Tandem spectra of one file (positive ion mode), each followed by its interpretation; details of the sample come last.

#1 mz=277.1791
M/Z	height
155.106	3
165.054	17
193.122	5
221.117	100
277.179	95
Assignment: Ion formula C17H25O3+; adduct and structure open. Retention time: 10.0 min.
Peaks: 165.054 = C9H9O3+ loss of C8H16 | 193.122 = C12H17O2+ loss of C5H8O | 221.117 = C13H17O3+ loss of C4H8 | 277.179 = precursor

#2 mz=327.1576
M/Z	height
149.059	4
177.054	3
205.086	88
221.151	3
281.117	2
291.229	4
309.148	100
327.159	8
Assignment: Ion formula C20H23O4+; adduct and structure open. Retention time: 10.7 min.
Peaks: 149.059 = C9H9O2+ loss of C11H14O2 | 205.086 = C12H13O3+ loss of C8H10O | 309.148 = C20H21O3+ loss of H2O | 327.159 = precursor

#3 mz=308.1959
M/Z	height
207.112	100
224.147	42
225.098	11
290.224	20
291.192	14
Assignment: Ion formula C16H26N3O3+; adduct and structure open. Retention time: 10.8 min.
Peaks: 207.112 = C11H15N2O2+ loss of C5H11NO | 291.192 = C16H25N3O2+•

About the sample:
Source: Homo sapiens
MS platform: LTQ Orbitrap Velos
Study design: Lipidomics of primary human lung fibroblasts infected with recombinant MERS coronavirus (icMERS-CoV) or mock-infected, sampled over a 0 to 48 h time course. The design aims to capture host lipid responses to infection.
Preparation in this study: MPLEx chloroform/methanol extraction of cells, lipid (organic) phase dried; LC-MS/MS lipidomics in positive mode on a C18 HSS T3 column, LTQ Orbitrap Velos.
Sample: treatment: mock infection (control); time: 24 h; method: lipidomics LC-MS/MS, HSST3 column, positive mode; material: primary lung fibroblasts
Dataset: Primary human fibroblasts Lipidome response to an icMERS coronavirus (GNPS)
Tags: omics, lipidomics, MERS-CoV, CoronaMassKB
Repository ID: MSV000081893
